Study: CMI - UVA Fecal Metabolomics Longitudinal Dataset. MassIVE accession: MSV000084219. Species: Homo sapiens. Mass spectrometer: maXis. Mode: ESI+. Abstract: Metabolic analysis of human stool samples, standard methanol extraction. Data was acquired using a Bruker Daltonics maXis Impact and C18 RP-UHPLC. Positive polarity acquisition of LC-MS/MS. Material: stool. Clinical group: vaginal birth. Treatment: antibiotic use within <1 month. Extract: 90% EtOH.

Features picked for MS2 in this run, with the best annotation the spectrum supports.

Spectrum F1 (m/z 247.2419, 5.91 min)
79.053 = 0.15,
81.069 = 0.21 C6H9+,
93.069 = 0.18 C7H9+,
95.085 = 0.24 C7H11+,
107.085 = 0.28 C8H11+,
109.100 = 0.14 C8H13+,
121.100 = 0.27 C9H13+,
135.116 = 0.23 C10H15+,
149.133 = 0.22,
247.242 = 1.00 C18H31+ (precursor)
The ion is C18H31+. Estimated probability 1.00.

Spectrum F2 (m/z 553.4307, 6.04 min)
85.101 = 0.17 C6H13+,
89.059 = 0.87 C4H9O2+,
99.116 = 0.12 C7H15+,
113.132 = 0.10 C8H17+,
117.091 = 0.08 C6H13O2+,
133.085 = 1.00 C6H13O3+,
177.111 = 0.36 C8H17O4+,
327.199 = 0.06,
371.233 = 0.16,
553.426 = 0.08 C29H61O9+ (precursor)
Likely formula C29H60O9 ([M+H]+, ion C29H61O9+). Estimated probability 0.94.
Chance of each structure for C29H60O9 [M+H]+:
CCCCCCCCCCCCCOCCOCCOCCOCCOCCOCCOCCOCCO, p=36%
CC(C)CCCCCCCCCCOCCOCCOCCOCCOCCOCCOCCOCCO, p=5%
other, p=59%

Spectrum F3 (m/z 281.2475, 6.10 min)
79.054 = 0.24 C6H7+,
81.069 = 0.87 C6H9+,
83.085 = 0.52 C6H11+,
95.085 = 0.33 C7H11+,
97.101 = 0.62 C7H13+,
107.086 = 0.30,
109.099 = 0.40,
123.116 = 0.47 C9H15+,
141.127 = 1.00 C9H17O+,
245.228 = 0.24
The ion is C18H33O2+. Estimated probability 1.00.

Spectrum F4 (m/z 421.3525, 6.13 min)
85.101 = 0.32 C6H13+,
89.059 = 1.00,
113.132 = 0.11 C8H17+,
127.147 = 0.06 C9H19+,
133.085 = 0.44,
151.096 = 0.09 C6H15O4+,
177.113 = 0.12,
183.207 = 0.06,
195.125 = 0.10,
239.148 = 0.19 C10H23O6+
Likely formula C23H48O6 ([M+H]+, ion C23H49O6+). Estimated probability 0.92.
Chance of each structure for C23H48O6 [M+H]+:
2-[2-[2-[2-(2-tridecoxyethoxy)ethoxy]ethoxy]ethoxy]ethanol, CCCCCCCCCCCCCOCCOCCOCCOCCOCCO, p=46%
CC(C)CC(C)CC(C)CC(C)COCCOCCOCCOCCOCCO, p=4%
CC(C)CC(C)CCCC(C)CCOCCOCCOCCOCCOCCO, p=3%
other, p=47%

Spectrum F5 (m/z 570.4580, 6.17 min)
85.100 = 0.23,
89.059 = 1.00 C4H9O2+,
133.085 = 0.85 C6H13O3+,
177.112 = 0.56 C8H17O4+,
221.140 = 0.19 C13H19NO2+•,
271.261 = 0.19,
371.228 = 0.67,
553.431 = 0.61,
554.439 = 0.18,
570.459 = 0.23 C29H64NO9+ (precursor)
Likely formula C29H60O9 ([M+NH4]+, ion C29H64NO9+). Estimated probability 0.94.
Chance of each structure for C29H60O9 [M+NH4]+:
CCCCCCCCCCCCCOCCOCCOCCOCCOCCOCCOCCOCCO, p=33%
CC(C)CCCCCCCCCCOCCOCCOCCOCCOCCOCCOCCOCCO, p=7%
other, p=60%

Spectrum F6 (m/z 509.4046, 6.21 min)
85.100 = 0.18 C6H13+,
89.059 = 1.00,
99.116 = 0.17 C7H15+,
113.132 = 0.15 C8H17+,
127.147 = 0.10 C9H19+,
133.086 = 0.68,
177.114 = 0.18,
183.210 = 0.08 C13H27+,
221.142 = 0.08,
327.201 = 0.12
Likely formula C27H56O8 ([M+H]+, ion C27H57O8+). Likely class: Organooxygen compounds. Estimated probability 0.95.
Chance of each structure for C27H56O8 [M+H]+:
CCCCCCCCCCCCCOCCOCCOCCOCCOCCOCCOCCO, p=13%
CC(C)CCCCCCCCCCOCCOCCOCCOCCOCCOCCOCCO, p=9%
other, p=78%

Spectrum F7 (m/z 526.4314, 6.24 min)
85.100 = 0.15 C6H13+,
89.059 = 0.72,
133.085 = 1.00,
177.112 = 0.63,
183.213 = 0.25,
283.174 = 0.22 C12H27O7+,
327.203 = 0.39,
328.207 = 0.18,
509.405 = 0.48,
510.409 = 0.15
Likely formula C27H56O8 ([M+NH4]+, ion C27H60NO8+). Likely class: Organooxygen compounds. Estimated probability 0.96.
Chance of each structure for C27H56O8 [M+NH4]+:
CCCCCCCCCCCCCOCCOCCOCCOCCOCCOCCOCCO, p=23%
CC(C)CCCCCCCCCCOCCOCCOCCOCCOCCOCCOCCO, p=15%
other, p=62%

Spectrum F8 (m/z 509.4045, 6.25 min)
85.100 = 0.30 C6H13+,
89.059 = 1.00,
90.063 = 0.09,
99.117 = 0.13 C7H15+,
113.131 = 0.12 C8H17+,
127.148 = 0.09 C9H19+,
133.086 = 0.88,
177.111 = 0.41,
239.153 = 0.10,
327.200 = 0.22 C14H31O8+
Likely formula C27H56O8 ([M+H]+, ion C27H57O8+). Likely class: Organooxygen compounds. Estimated probability 0.95.
Chance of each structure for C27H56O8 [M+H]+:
CCCCCCCCCCCCCOCCOCCOCCOCCOCCOCCOCCO, p=13%
CC(C)CCCCCCCCCCOCCOCCOCCOCCOCCOCCOCCO, p=9%
other, p=78%

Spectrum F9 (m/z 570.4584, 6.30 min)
85.100 = 0.15 C6H13+,
89.060 = 0.74 C4H9O2+,
133.086 = 1.00 C6H13O3+,
177.112 = 0.44 C8H17O4+,
221.137 = 0.16 C10H21O5+,
327.199 = 0.21 C14H31O8+,
371.227 = 0.48 C16H35O9+,
553.435 = 0.42,
554.430 = 0.16,
570.462 = 0.19
Likely formula C29H60O9 ([M+NH4]+, ion C29H64NO9+). Estimated probability 0.93.
Chance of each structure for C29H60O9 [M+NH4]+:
CCCCCCCCCCCCCOCCOCCOCCOCCOCCOCCOCCOCCO, p=33%
CC(C)CCCCCCCCCCOCCOCCOCCOCCOCCOCCOCCOCCO, p=7%
other, p=60%

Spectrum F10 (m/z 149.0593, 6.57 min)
77.038 = 0.08 C6H5+ (loss of C3H4O2),
105.033 = 0.34 C7H5O+ (loss of C2H4O),
106.863 = 0.03,
106.910 = 0.04,
116.976 = 0.06,
132.982 = 0.07,
149.060 = 1.00 C9H9O2+ (precursor)
Likely formula C9H8O2 ([M+H]+, ion C9H9O2+). Estimated probability 0.93.
Chance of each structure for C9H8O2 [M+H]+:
Cinnamic acid, O=C(O)C=Cc1ccccc1, p=47%
other, p=53%

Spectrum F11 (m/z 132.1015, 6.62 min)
86.096 = 1.00 C5H12N+ (loss of CH2O2),
87.099 = 0.15,
89.999 = 0.04,
96.935 = 0.08,
97.992 = 0.07,
102.943 = 0.07,
132.103 = 0.10
Likely formula C6H13NO2 ([M+H]+, ion C6H14NO2+). Likely class: Carboxylic acids and derivatives. Estimated probability 0.95.
Chance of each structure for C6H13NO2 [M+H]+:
Leucine, CC(C)CC(N)C(=O)O, p=15%
other, p=85%

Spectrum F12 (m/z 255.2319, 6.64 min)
81.070 = 0.70 C6H9+,
83.085 = 0.79 C6H11+,
85.100 = 1.00 C6H13+,
93.070 = 0.83 C7H9+,
95.085 = 0.90 C7H11+,
121.102 = 0.87 C9H13+,
135.117 = 0.54 C10H15+,
139.111 = 0.88 C9H15O+,
153.127 = 0.64 C10H17O+,
219.210 = 0.85 C16H27+ (loss of 2 H2O)
The ion is C16H31O2+. Estimated probability 1.00.

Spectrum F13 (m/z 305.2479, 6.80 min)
81.069 = 0.34 C6H9+,
91.054 = 0.19 C7H7+,
93.070 = 0.29 C7H9+,
121.101 = 0.29 C9H13+,
135.111 = 0.16,
167.107 = 0.16 C10H15O2+,
207.137 = 0.31 C13H19O2+ (loss of C7H14),
221.153 = 0.15 C14H21O2+ (loss of C6H12),
223.170 = 0.15,
305.247 = 1.00 C20H33O2+ (precursor)
The ion is C20H33O2+. Estimated probability 0.99.

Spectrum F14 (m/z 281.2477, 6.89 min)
83.085 = 0.49 C6H11+,
95.085 = 0.46 C7H11+,
97.100 = 1.00 C7H13+,
109.100 = 0.26 C8H13+,
111.116 = 0.66 C8H15+,
121.100 = 0.35,
135.116 = 0.23 C10H15+,
245.229 = 0.94,
263.236 = 0.79 C18H31O+ (loss of H2O),
281.249 = 0.23 C18H33O2+ (precursor)
The ion is C18H33O2+. Estimated probability 1.00.

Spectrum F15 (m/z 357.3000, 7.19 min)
81.069 = 0.36 C6H9+,
83.085 = 0.31 C6H11+,
85.101 = 0.23 C6H13+,
95.084 = 0.39 C7H11+,
97.099 = 0.47,
125.096 = 0.30 C8H13O+,
139.111 = 0.29 C9H15O+,
149.133 = 0.36 C11H17+,
247.243 = 0.41,
265.252 = 1.00 C18H33O+ (loss of C3H8O3)
Likely formula C21H40O4 ([M+H]+, ion C21H41O4+). Estimated probability 0.93.

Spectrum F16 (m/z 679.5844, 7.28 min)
284.125 = 0.02,
309.281 = 0.04,
323.680 = 0.02,
337.105 = 0.11,
338.103 = 0.03,
349.273 = 0.02,
351.288 = 1.00 C22H39O3+,
352.295 = 0.23,
365.134 = 0.28,
366.139 = 0.06
The ion is C40H80NaO6+. Estimated probability 0.98.

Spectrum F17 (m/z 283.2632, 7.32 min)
81.068 = 0.66,
83.085 = 0.55 C6H11+,
85.100 = 1.00 C6H13+,
97.101 = 0.76 C7H13+,
111.080 = 0.61 C7H11O+,
123.116 = 0.60 C9H15+,
135.117 = 0.56 C10H15+,
163.148 = 0.65,
247.242 = 0.75,
265.250 = 0.90 C18H33O+ (loss of H2O)
The ion is C18H35O2+. Estimated probability 1.00.

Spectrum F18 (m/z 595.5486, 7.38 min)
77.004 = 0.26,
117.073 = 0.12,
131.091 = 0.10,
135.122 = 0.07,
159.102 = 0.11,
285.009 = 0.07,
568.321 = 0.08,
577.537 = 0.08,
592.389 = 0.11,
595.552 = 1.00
Not annotated.

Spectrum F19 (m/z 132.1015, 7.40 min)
84.993 = 0.06,
86.095 = 1.00 C5H12N+ (loss of CH2O2),
88.002 = 0.16,
89.001 = 0.06,
91.904 = 0.04,
112.968 = 0.05,
116.972 = 0.07,
120.969 = 0.07,
128.966 = 0.06,
132.103 = 0.40
The ion is C6H14NO2+. Possibly formed in the source. Estimated probability 1.00.

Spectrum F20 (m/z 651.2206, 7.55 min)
81.031 = 0.04 C3H6NaO+,
108.086 = 0.14,
117.092 = 0.11,
137.107 = 0.04,
177.128 = 0.03,
233.176 = 0.06,
337.106 = 1.00 C20H17O5+,
338.109 = 0.13,
339.111 = 0.04,
648.437 = 0.03
The ion is C36H36NaO10+. Estimated probability 0.96.

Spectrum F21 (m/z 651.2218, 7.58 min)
101.095 = 0.07 C6H13O+,
115.074 = 0.07 C6H11O2+,
117.090 = 0.05 C6H13O2+,
137.107 = 0.05,
166.128 = 0.04,
175.131 = 0.05 C9H19O3+,
186.122 = 0.04,
233.178 = 0.03,
337.105 = 1.00 C20H17O5+,
338.106 = 0.18
The ion is C36H36NaO10+. Estimated probability 0.97.

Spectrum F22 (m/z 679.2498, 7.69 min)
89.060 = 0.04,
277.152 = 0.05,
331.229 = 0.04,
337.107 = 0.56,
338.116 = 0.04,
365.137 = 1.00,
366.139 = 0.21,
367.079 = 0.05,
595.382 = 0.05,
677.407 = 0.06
Not annotated.

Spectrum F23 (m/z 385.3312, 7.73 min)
81.069 = 0.14 C6H9+,
83.086 = 0.22 C6H11+,
95.085 = 0.15 C7H11+,
97.100 = 0.14 C7H13+,
103.075 = 0.45 C5H11O2+,
135.116 = 0.19 C10H15+,
149.131 = 0.17 C11H17+,
247.240 = 0.48,
265.252 = 1.00 C18H33O+,
266.253 = 0.19
Likely formula C23H44O4 ([M+H]+, ion C23H45O4+). Likely class: Fatty Acyls. Estimated probability 0.95.
Chance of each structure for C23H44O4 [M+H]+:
9-pentanoyloxyoctadecanoic acid, CCCCCCCCCC(CCCCCCCC(=O)O)OC(=O)CCCC, p=20%
12-pentanoyloxyoctadecanoic acid, CCCCCCC(CCCCCCCCCCC(=O)O)OC(=O)CCCC, p=8%
12-(3-methylbutanoyloxy)octadecanoic acid, CCCCCCC(CCCCCCCCCCC(=O)O)OC(=O)CC(C)C, p=5%
12-(oxan-2-yloxy)octadecanoic acid, CCCCCCC(CCCCCCCCCCC(=O)O)OC1CCCCO1, p=4%
other, p=63%

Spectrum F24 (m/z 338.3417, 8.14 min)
81.070 = 0.17 C6H9+,
83.085 = 0.17 C6H11+,
95.085 = 0.12 C7H11+,
97.101 = 0.21 C7H13+,
111.116 = 0.15 C8H15+,
114.090 = 0.15 C6H12NO+,
135.117 = 0.13,
303.307 = 0.26,
321.313 = 0.30 C22H41O+ (loss of NH3),
338.342 = 1.00 C22H44NO+ (precursor)
Likely formula C22H43NO ([M+H]+, ion C22H44NO+). Estimated probability 0.96.

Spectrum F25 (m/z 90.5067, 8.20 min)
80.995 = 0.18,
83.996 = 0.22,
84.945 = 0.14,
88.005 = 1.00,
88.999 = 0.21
Not annotated.

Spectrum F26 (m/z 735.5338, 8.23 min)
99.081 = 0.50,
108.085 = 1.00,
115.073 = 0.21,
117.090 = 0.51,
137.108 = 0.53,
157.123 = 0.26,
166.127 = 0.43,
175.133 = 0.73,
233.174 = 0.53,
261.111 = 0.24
Not annotated.

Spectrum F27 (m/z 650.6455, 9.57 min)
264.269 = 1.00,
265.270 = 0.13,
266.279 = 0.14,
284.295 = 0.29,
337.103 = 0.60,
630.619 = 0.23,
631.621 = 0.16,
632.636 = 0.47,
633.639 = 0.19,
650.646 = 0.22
Lipid: Cer 18:1;O2/24:0 (C42H83NO3, [M+H]+). Double-bond positions are not determined.
